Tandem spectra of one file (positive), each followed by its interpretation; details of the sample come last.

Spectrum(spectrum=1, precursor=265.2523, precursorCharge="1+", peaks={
    55.055: (46, "C4H7+"),
    57.034: (6, "C3H5O+"),
    57.070: (41, "C4H9+"),
    67.055: (34, "C5H7+ loss of C13H26O"),
    69.070: (100, "C5H9+ loss of C13H24O"),
    71.049: (9, "C4H7O+ loss of C14H26"),
    71.086: (25, "C5H11+ loss of C13H22O"),
    79.055: (9, "C6H7+ loss of C12H26O"),
    81.070: (59, "C6H9+ loss of C12H24O"),
    83.086: (80, "C6H11+ loss of C12H22O"),
    85.065: (5, "C5H9O+ loss of C13H24"),
    85.101: (12, "C6H13+ loss of C12H20O"),
    93.070: (17, "C7H9+ loss of C11H24O"),
    95.086: (68, "C7H11+ loss of C11H22O"),
    97.065: (14, "C6H9O+ loss of C12H24"),
    97.101: (64, "C7H13+ loss of C11H20O"),
    107.086: (18, "C8H11+ loss of C10H22O"),
    109.102: (37, "C8H13+ loss of C10H20O"),
    111.044: 7,
    111.080: (22, "C7H11O+ loss of C11H22"),
    111.117: (26, "C8H15+ loss of C10H18O"),
    121.101: (36, "C9H13+ loss of C9H20O"),
    123.117: (14, "C9H15+ loss of C9H18O"),
    125.096: (9, "C8H13O+ loss of C10H20"),
    125.132: (5, "C9H17+ loss of C9H16O"),
    135.117: (31, "C10H15+ loss of C8H18O"),
    137.132: (10, "C10H17+ loss of C8H16O"),
    149.133: (19, "C11H17+ loss of C7H16O"),
    151.148: (6, "C11H19+ loss of C7H14O"),
    163.148: (11, "C12H19+ loss of C6H14O"),
    177.163: (6, "C13H21+ loss of C5H12O"),
    181.122: 14,
    195.091: 17,
    195.137: 5,
    247.242: (28, "C18H31+ loss of H2O"),
    265.252: (59, "precursor")
})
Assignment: C18H33O+; most likely C18H34O2 as [M+H-H2O]+. No structure assigned. Likely class: Fatty Acyls. Confidence 0.93. Retention 6.0 min.

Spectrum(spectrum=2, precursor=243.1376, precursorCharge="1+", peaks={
    55.018: (4, "C3H3O+ loss of C13H16O"),
    55.055: (14, "C4H7+ loss of C12H12O2"),
    69.070: (15, "C5H9+ loss of C11H10O2"),
    71.050: (7, "C4H7O+ loss of C12H12O"),
    81.070: (6, "C6H9+ loss of C10H10O2"),
    87.044: (6, "C4H7O2+ loss of C12H12"),
    91.054: (9, "C7H7+ loss of C9H12O2"),
    117.070: (5, "C9H9+ loss of C7H10O2"),
    128.062: 7,
    129.070: (36, "C10H9+ loss of C6H10O2"),
    141.070: (63, "C11H9+ loss of C5H10O2"),
    143.085: (57, "C11H11+ loss of C5H8O2"),
    155.085: (55, "C12H11+ loss of C4H8O2"),
    157.101: (7, "C12H13+ loss of C4H6O2"),
    165.070: (15, "C13H9+ loss of C3H10O2"),
    166.077: 4,
    168.093: 7,
    169.101: (43, "C13H13+ loss of C3H6O2"),
    178.078: 6,
    179.085: (18, "C14H11+ loss of C2H8O2"),
    181.101: (25, "C14H13+ loss of C2H6O2"),
    183.080: (8, "C13H11O+ loss of C3H8O"),
    183.117: (100, "C14H15+ loss of C2H4O2"),
    185.097: (5, "C13H13O+ loss of C3H6O"),
    192.092: 5,
    197.096: (14, "C14H13O+ loss of C2H6O"),
    197.132: (23, "C15H17+ loss of CH2O2"),
    201.091: (5, "C13H13O2+ loss of C3H6"),
    207.117: (48, "C16H15+ loss of 2 H2O"),
    218.868: 9,
    225.127: (60, "C16H17O+ loss of H2O"),
    243.137: (14, "precursor")
})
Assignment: Composition C16H19O2+; not identified further. Confidence 1.00. Retention 5.9 min.
Structure candidates, most likely first: 6-[2-[(E)-3-hydroxybut-1-enyl]phenyl]hex-5-enoic acid, CC(O)C=Cc1ccccc1C=CCCCC(=O)O as [M+H-H2O]+: 21%; O=C1CCC2(O1)C1CCC2Cc2ccccc2C1 as [M+H]+: 4%; O=C(O)CCC1(O)C2CCC1Cc1ccccc1C2 as [M+H-H2O]+: 3%; other: 72%

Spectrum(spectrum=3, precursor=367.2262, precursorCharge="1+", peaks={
    57.070: (100, "C4H9+"),
    136.116: 5,
    227.105: 5,
    237.091: (18, "C16H13O2+ loss of C8H18O"),
    255.101: (13, "C16H15O3+ loss of C8H16"),
    283.168: 7,
    293.154: (12, "C20H21O2+ loss of C4H10O"),
    303.319: 5,
    311.163: 12,
    311.233: 5,
    321.220: 8,
    339.230: 9,
    349.215: 41,
    367.227: (13, "precursor")
})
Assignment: Composition C24H31O3+; not identified further. Confidence 0.99. Retention 6.3 min.

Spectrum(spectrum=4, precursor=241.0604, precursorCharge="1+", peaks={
    57.070: 6,
    80.117: 2,
    83.016: 2,
    101.060: 4,
    179.060: (4, "C12H7N2+ loss of CH2O3"),
    181.101: 4,
    223.050: (47, "C13H7N2O2+ loss of H2O"),
    241.061: (100, "precursor")
})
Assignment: C13H9N2O3+; most likely C13H8N2O3 as [M+H]+. No structure assigned. Likely class: Diazanaphthalenes. Confidence 0.97. Retention 6.3 min.
Structure candidates for C13H8N2O3 [M+H]+, most likely first: 2-Hydroxyphenanzine-1-Carboxylic acid, O=C(O)c1c2[nH]c3ccccc3nc-2ccc1=O: 13%; 6-hydroxyphenazine-1-carboxylic acid, O=C(O)c1cccc2nc3c(O)cccc3nc12: 6%; other: 81%

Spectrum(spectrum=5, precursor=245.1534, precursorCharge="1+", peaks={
    69.070: (29, "C5H9+ loss of C11H12O2"),
    70.066: 12,
    73.065: (6, "C4H9O+ loss of C12H12O"),
    97.066: (6, "C6H9O+ loss of C10H12O"),
    98.060: 4,
    120.081: 15,
    131.085: (11, "C10H11+ loss of C6H10O2"),
    143.085: (100, "C11H11+ loss of C5H10O2"),
    145.101: (13, "C11H13+ loss of C5H8O2"),
    181.099: 4,
    209.132: (14, "C16H17+ loss of 2 H2O"),
    218.846: 7,
    227.143: (9, "C16H19O+ loss of H2O"),
    245.154: (14, "precursor")
})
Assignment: Formula only (level 4): ion C16H21O2+; adduct uncertain. Retention 6.1 min.

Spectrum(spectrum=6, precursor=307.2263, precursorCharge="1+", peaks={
    55.055: (10, "C4H7+"),
    139.039: (21, "C7H7O3+ loss of C12H24"),
    153.054: (30, "C8H9O3+ loss of C11H22"),
    195.138: (5, "C12H19O2+ loss of C7H12O"),
    223.132: (100, "C13H19O3+ loss of C6H12"),
    237.148: (7, "C14H21O3+ loss of C5H10"),
    307.226: (10, "precursor")
})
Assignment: Composition C19H31O3+; not identified further. Confidence 1.00. Retention 6.1 min.

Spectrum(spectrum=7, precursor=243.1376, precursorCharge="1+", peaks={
    55.018: (7, "C3H3O+ loss of C13H16O"),
    55.055: (17, "C4H7+ loss of C12H12O2"),
    69.070: (15, "C5H9+ loss of C11H10O2"),
    71.050: (8, "C4H7O+ loss of C12H12O"),
    81.070: (8, "C6H9+ loss of C10H10O2"),
    83.049: (5, "C5H7O+ loss of C11H12O"),
    85.029: (4, "C4H5O2+ loss of C12H14"),
    87.044: (10, "C4H7O2+ loss of C12H12"),
    91.055: (6, "C7H7+ loss of C9H12O2"),
    101.060: (4, "C5H9O2+ loss of C11H10"),
    115.054: (5, "C9H7+ loss of C7H12O2"),
    128.062: 7,
    129.070: (33, "C10H9+ loss of C6H10O2"),
    141.070: (64, "C11H9+ loss of C5H10O2"),
    143.085: (53, "C11H11+ loss of C5H8O2"),
    155.085: (61, "C12H11+ loss of C4H8O2"),
    157.101: (7, "C12H13+ loss of C4H6O2"),
    165.070: (14, "C13H9+ loss of C3H10O2"),
    168.092: 11,
    169.101: (56, "C13H13+ loss of C3H6O2"),
    178.078: 6,
    179.085: (18, "C14H11+ loss of C2H8O2"),
    181.101: (29, "C14H13+ loss of C2H6O2"),
    183.080: (9, "C13H11O+ loss of C3H8O"),
    183.117: (100, "C14H15+ loss of C2H4O2"),
    185.095: 6,
    197.096: (13, "C14H13O+ loss of C2H6O"),
    197.132: (26, "C15H17+ loss of CH2O2"),
    201.091: (7, "C13H13O2+ loss of C3H6"),
    207.116: (51, "C16H15+ loss of 2 H2O"),
    225.127: (75, "C16H17O+ loss of H2O"),
    243.137: (13, "precursor")
})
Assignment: Composition C16H19O2+; not identified further. Confidence 1.00. Retention 6.0 min.

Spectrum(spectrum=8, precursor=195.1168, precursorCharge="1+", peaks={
    55.055: (3, "C4H7+ loss of C11H8"),
    57.071: (3, "C4H9+ loss of C11H6"),
    67.055: (3, "C5H7+ loss of C10H8"),
    83.086: 3,
    117.070: (2, "C9H9+ loss of C6H6"),
    141.070: (5, "C11H9+ loss of C4H6"),
    153.070: (27, "C12H9+ loss of C3H6"),
    165.070: (28, "C13H9+ loss of C2H6"),
    166.077: (22, "C13H10+•"),
    167.085: (58, "C13H11+ loss of C2H4"),
    179.086: (3, "C14H11+ loss of CH4"),
    180.093: (32, "C14H12+•"),
    195.117: (100, "precursor")
})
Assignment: Composition C15H15+; not identified further. Confidence 1.00. Retention 5.9 min.

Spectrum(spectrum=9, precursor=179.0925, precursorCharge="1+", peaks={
    56.014: (13, "C2H2NO+ loss of C6H9N3"),
    68.050: (7, "C4H6N+ loss of C4H5N3O"),
    95.061: (28, "C5H7N2+ loss of C3H4N2O"),
    97.040: (7, "C4H5N2O+ loss of C4H6N2"),
    110.071: (4, "C5H8N3+ loss of C3H3NO"),
    119.086: 4,
    120.056: (5, "C6H6N3+ loss of C2H5NO"),
    137.082: (100, "C6H9N4+ loss of C2H2O"),
    161.082: (5, "C8H9N4+ loss of H2O"),
    161.096: 6,
    179.092: (13, "precursor")
})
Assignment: Composition C8H11N4O+; not identified further. Confidence 1.00. Retention 6.3 min.

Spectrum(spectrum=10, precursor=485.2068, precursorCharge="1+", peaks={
    57.070: (6, "C4H9+"),
    74.097: (6, "C4H12N+"),
    83.086: (4, "C6H11+"),
    105.070: (10, "C8H9+"),
    117.070: (11, "C9H9+"),
    119.086: (5, "C9H11+"),
    129.070: (5, "C10H9+"),
    131.086: (6, "C10H11+"),
    145.101: (8, "C11H13+"),
    159.117: (18, "C12H15+"),
    193.076: (5, "C13H9N2+"),
    223.087: (5, "C14H11N2O+"),
    249.066: (97, "C15H9N2O2+"),
    251.080: 5,
    263.081: (5, "C16H11N2O2+"),
    267.076: (44, "C15H11N2O3+"),
    291.076: (14, "C17H11N2O3+ loss of C12H18O2"),
    303.076: (26, "C18H11N2O3+ loss of C11H18O2"),
    305.093: (4, "C18H13N2O3+ loss of C11H16O2"),
    317.092: (9, "C19H13N2O3+ loss of C10H16O2"),
    403.179: 5,
    421.191: (71, "C28H25N2O2+ loss of CH2O2 + H2O"),
    423.207: (21, "C28H27N2O2+ loss of CH2O3"),
    449.185: (100, "C29H25N2O3+ loss of 2 H2O"),
    453.226: 4,
    467.197: (33, "C29H27N2O4+ loss of H2O")
})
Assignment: C29H29N2O5+; most likely C29H28N2O5 as [M+H]+. No structure assigned. Confidence 0.96. Retention 6.1 min.

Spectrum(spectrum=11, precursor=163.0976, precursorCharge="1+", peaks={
    54.034: (100, "C3H4N+ loss of C5H7N3"),
    81.045: (60, "C4H5N2+ loss of C4H6N2"),
    82.053: 11,
    98.071: (4, "C4H8N3+ loss of C4H3N"),
    122.071: (45, "C6H8N3+ loss of C2H3N"),
    123.079: 7,
    136.087: (7, "C7H10N3+ loss of HCN"),
    140.081: 11,
    163.098: (28, "precursor")
})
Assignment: Composition C8H11N4+; not identified further. Confidence 1.00. Retention 6.2 min.

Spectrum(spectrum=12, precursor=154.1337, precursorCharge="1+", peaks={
    57.045: (70, "C2H5N2+ loss of C6H11N"),
    57.070: (24, "C4H9+ loss of C4H7N3"),
    81.045: (7, "C4H5N2+ loss of C4H11N"),
    98.072: (100, "C4H8N3+ loss of C4H8"),
    98.097: (5, "C6H12N+ loss of C2H4N2"),
    111.092: (6, "C6H11N2+ loss of C2H5N"),
    112.087: (7, "C5H10N3+ loss of C3H6"),
    136.087: 5,
    154.133: (7, "precursor")
})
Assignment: C8H16N3+; most likely C8H15N3 as [M+H]+. No structure assigned. Confidence 0.95. Retention 6.4 min.

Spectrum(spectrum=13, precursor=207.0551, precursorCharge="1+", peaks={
    179.060: (100, "C12H7N2+ loss of CO"),
    197.071: 18,
    207.055: (18, "precursor")
})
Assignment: phenazine-1-carboxylic acid, O=C(O)c1cccc2nc3ccccc3nc12; C13H8N2O2, [M+H-H2O]+. No standard was run. Confidence 0.96. Retention 6.1 min.
Structure candidates for C13H8N2O2 [M+H-H2O]+, most likely first: phenazine-1-carboxylic acid, O=C(O)c1cccc2nc3ccccc3nc12: 96%; other: 4%

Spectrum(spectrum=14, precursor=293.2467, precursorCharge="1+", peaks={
    53.003: (5, "C3HO+"),
    55.055: (4, "C4H7+"),
    57.071: (100, "C4H9+"),
    69.071: (4, "C5H9+"),
    71.086: (9, "C5H11+"),
    81.070: (6, "C6H9+"),
    83.086: (6, "C6H11+"),
    85.102: (20, "C6H13+"),
    95.086: (7, "C7H11+ loss of C12H22O2"),
    96.003: 5,
    111.044: (31, "C6H7O2+ loss of C13H26"),
    123.044: (6, "C7H7O2+ loss of C12H26"),
    125.060: (6, "C7H9O2+ loss of C12H24"),
    195.138: (19, "C12H19O2+ loss of C7H14"),
    209.153: (61, "C13H21O2+ loss of C6H12"),
    223.169: (13, "C14H23O2+ loss of C5H10"),
    225.055: 5,
    254.291: 4,
    293.248: (70, "precursor")
})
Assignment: C19H33O2+; most likely C19H32O2 as [M+H]+. No structure assigned. Confidence 0.96. Retention 6.0 min.
Structure candidates for C19H32O2 [M+H]+, most likely first: 2-hexyl-5-heptylresorcinol, CCCCCCCc1cc(O)c(CCCCCC)c(O)c1: 30%; CCCCCCCc1c(O)cc(CCCC(C)C)cc1O (in silico): 7%; other: 63%

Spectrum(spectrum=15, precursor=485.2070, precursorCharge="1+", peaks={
    57.071: (4, "C4H9+"),
    105.070: (10, "C8H9+"),
    117.070: (8, "C9H9+"),
    131.086: (7, "C10H11+"),
    145.101: (8, "C11H13+"),
    159.117: (18, "C12H15+"),
    219.020: 11,
    223.087: (4, "C14H11N2O+"),
    249.065: (100, "C15H9N2O2+"),
    250.068: 5,
    251.080: 7,
    263.082: (5, "C16H11N2O2+"),
    267.076: (38, "C15H11N2O3+"),
    291.077: (15, "C17H11N2O3+ loss of C12H18O2"),
    303.076: (30, "C18H11N2O3+ loss of C11H18O2"),
    305.091: 6,
    317.091: 12,
    421.190: (78, "C28H25N2O2+ loss of CH2O2 + H2O"),
    423.207: (21, "C28H27N2O2+ loss of CH2O3"),
    439.198: 4,
    449.185: (96, "C29H25N2O3+ loss of 2 H2O"),
    467.196: (23, "C29H27N2O4+ loss of H2O")
})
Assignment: C29H29N2O5+; most likely C29H28N2O5 as [M+H]+. No structure assigned. Likely class: Diazanaphthalenes. Confidence 0.96. Retention 5.9 min.

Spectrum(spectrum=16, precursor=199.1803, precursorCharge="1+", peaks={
    72.045: (5, "C3H6NO+ loss of C8H17N"),
    74.097: (100, "C4H12N+ loss of C7H11NO"),
    83.086: (7, "C6H11+ loss of C5H12N2O"),
    100.076: (34, "C5H10NO+ loss of C6H13N"),
    199.180: (22, "precursor")
})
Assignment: C11H23N2O+; most likely C11H22N2O as [M+H]+. No structure assigned. Confidence 0.96. Retention 6.4 min.
Structure candidates for C11H22N2O [M+H]+, most likely first: 3-cyclohexyl-1,1-diethylurea, CCN(CC)C(=O)NC1CCCCC1: 20%; other: 80%

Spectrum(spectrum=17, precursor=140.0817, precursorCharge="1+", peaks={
    57.045: (7, "C2H5N2+ loss of C4H5NO"),
    58.029: (23, "C2H4NO+ loss of C4H6N2"),
    71.061: (6, "C3H7N2+ loss of C3H3NO"),
    98.072: (100, "C4H8N3+ loss of C2H2O"),
    99.055: (10, "C4H7N2O+ loss of C2H3N"),
    116.972: 10,
    122.071: (69, "C6H8N3+ loss of H2O"),
    140.082: (31, "precursor")
})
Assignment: C6H10N3O+; most likely C6H9N3O as [M+H]+. No structure assigned. Confidence 0.99. Retention 6.4 min.
Structure candidates for C6H9N3O [M+H]+, most likely first: N-(1-methylpyrazol-4-yl)acetamide, CC(=O)Nc1cnn(C)c1: 7%; N-(2-methyl-1H-imidazol-5-yl)acetamide, CC(=O)Nc1cnc(C)[nH]1: 6%; other: 87%

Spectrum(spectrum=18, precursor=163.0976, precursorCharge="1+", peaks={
    54.034: (100, "C3H4N+ loss of C5H7N3"),
    81.045: (58, "C4H5N2+ loss of C4H6N2"),
    82.053: 14,
    95.061: (7, "C5H7N2+ loss of C3H4N2"),
    122.071: (45, "C6H8N3+ loss of C2H3N"),
    123.079: 8,
    136.087: (10, "C7H10N3+ loss of HCN"),
    140.082: 12,
    163.098: (35, "precursor")
})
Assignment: Composition C8H11N4+; not identified further. Confidence 1.00. Retention 6.3 min.

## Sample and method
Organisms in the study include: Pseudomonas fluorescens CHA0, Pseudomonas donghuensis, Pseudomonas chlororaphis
Mass spectrometer: Q Exactive HF
Preparation in this study: Dichloromethane extraction of bacterial cultures; Q Exactive HF LC-MS/MS.
Study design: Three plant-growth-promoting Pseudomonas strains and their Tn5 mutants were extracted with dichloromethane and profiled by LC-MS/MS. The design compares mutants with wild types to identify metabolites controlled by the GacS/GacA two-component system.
Extract: dichloromethane
Data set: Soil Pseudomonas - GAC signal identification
